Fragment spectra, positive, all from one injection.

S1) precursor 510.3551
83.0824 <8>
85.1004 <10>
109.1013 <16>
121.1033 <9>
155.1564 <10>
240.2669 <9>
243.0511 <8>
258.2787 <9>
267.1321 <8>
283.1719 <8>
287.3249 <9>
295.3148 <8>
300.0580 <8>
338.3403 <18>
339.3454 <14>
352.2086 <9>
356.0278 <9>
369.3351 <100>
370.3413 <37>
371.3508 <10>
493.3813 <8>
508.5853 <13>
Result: Fragments are those of a lysophosphatidylethanolamine. Mass fits LPE 20:0, C25H52NO7P, as [M+H]+. RT = 8.1 min

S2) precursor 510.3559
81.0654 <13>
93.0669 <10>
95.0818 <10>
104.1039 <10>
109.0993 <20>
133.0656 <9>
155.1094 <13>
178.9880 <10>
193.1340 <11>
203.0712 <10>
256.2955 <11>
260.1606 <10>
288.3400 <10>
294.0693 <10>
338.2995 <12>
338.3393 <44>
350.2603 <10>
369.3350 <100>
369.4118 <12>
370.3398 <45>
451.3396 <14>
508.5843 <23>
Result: Fragments are those of a lysophosphatidylethanolamine. Mass fits LPE 20:0, C25H52NO7P, as [M+H]+. RT = 8.1 min

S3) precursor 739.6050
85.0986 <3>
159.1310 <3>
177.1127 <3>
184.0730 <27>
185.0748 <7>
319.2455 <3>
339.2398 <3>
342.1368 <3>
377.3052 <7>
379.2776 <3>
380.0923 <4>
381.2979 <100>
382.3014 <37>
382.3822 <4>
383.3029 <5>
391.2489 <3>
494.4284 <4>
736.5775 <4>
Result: Composition C42H84NaO8+; not identified further. RT = 9.2 min

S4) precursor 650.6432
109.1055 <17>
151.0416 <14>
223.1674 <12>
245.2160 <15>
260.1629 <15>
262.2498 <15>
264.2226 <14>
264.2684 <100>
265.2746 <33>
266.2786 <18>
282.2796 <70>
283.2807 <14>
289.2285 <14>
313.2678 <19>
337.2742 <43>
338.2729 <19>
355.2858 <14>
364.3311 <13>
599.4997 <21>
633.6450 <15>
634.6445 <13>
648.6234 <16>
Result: Head-group and chain ions give ceramide: Cer 18:1;O2/24:0, C42H83NO3, [M+H]+. RT = 10.2 min

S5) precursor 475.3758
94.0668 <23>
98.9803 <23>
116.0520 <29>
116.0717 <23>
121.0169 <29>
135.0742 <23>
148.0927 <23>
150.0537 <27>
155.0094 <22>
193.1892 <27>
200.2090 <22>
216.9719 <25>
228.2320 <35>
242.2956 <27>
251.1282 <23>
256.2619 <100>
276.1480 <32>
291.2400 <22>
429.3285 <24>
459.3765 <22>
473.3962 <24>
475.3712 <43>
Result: Not annotated. RT = 10.5 min

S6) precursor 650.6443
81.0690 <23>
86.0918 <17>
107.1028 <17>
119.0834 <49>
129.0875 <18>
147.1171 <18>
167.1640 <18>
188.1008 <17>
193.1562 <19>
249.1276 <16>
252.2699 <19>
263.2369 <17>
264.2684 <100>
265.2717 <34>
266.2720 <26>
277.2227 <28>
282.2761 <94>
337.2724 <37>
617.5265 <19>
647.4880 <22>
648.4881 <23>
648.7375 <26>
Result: Lipid: Cer 18:1;O2/24:0 (C42H83NO3, [M+H]+). RT = 10.9 min

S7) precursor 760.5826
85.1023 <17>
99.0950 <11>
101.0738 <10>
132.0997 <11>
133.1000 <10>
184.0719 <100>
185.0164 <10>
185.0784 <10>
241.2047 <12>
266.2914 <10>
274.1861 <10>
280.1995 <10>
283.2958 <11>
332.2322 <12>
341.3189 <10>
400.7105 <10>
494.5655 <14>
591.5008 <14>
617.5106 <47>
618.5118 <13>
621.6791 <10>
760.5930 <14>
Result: Lipid: PC 34:1 (C42H82NO8P, [M+H]+). RT = 11.2 min

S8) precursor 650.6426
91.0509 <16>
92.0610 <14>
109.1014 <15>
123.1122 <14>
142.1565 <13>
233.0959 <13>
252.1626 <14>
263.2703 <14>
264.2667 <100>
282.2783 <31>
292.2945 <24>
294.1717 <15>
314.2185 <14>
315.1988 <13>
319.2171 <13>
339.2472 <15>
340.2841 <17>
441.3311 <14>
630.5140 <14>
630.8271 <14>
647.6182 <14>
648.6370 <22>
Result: Level 3: Cer 18:1;O2/24:0 | C42H83NO3 | [M+H]+. RT = 11.5 min

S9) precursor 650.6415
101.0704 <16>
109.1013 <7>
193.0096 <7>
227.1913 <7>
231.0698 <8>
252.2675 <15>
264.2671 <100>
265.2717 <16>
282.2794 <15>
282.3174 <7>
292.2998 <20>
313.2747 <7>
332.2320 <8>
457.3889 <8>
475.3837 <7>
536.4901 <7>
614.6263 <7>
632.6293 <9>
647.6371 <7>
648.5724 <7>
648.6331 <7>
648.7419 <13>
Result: Head-group and chain ions give ceramide: Cer 18:1;O2/24:0, C42H83NO3, [M+H]+. RT = 12.0 min

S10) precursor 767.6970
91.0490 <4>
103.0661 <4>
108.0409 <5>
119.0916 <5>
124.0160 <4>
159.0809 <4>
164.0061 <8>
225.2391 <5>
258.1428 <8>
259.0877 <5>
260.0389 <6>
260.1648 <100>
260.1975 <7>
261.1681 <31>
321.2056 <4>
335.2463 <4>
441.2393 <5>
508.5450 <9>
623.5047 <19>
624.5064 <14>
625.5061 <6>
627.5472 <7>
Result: Unassigned. RT = 12.1 min

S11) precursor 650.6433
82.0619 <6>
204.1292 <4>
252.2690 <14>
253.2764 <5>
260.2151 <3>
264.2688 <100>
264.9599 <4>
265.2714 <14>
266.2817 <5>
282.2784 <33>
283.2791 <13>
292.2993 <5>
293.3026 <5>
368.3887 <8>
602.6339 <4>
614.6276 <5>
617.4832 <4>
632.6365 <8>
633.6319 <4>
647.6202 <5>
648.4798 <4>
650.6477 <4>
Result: Head-group and chain ions give ceramide: Cer 18:1;O2/24:0, C42H83NO3, [M+H]+. RT = 12.4 min

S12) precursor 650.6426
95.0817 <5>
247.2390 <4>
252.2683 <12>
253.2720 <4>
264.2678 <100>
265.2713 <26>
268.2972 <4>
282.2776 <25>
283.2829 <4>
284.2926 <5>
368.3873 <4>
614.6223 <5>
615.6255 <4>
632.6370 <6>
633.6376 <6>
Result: Head-group and chain ions give ceramide: Cer 18:1;O2/24:0, C42H83NO3, [M+H]+. RT = 12.5 min

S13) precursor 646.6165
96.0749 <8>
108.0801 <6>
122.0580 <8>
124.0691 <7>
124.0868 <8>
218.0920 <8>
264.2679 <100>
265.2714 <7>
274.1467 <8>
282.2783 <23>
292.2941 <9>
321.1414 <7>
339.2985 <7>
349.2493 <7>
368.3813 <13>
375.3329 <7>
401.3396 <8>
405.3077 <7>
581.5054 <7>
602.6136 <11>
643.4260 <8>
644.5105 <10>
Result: Level 3: Cer 18:1;O2/24:2 | C42H79NO3 | [M+H]+. RT = 12.8 min

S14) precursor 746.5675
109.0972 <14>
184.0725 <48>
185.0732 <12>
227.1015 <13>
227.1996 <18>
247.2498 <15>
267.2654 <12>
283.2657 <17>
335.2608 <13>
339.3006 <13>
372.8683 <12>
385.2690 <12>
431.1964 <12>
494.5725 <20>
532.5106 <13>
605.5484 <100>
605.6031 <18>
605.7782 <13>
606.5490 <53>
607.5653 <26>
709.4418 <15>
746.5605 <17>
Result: Composition C41H81NO8P+; not identified further. Likely class: Glycerophospholipids. RT = 13.0 min

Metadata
Species named by the depositors: Pseudomonas aeruginosa group
MS platform: maXis
Study design: Sputum samples from people with cystic fibrosis, healthy controls and a control group were grown in artificial media mimicking the CF lung at different pH values. The design tests how medium pH affects the metabolome of the resulting cultures. Raw sputum samples are also included.
Health: cystic fibrosis
Setting: pH 5
Material: sputum culture in artificial CF medium
Dataset: WinCF pH Experiments
Tags: cystic fibrosis
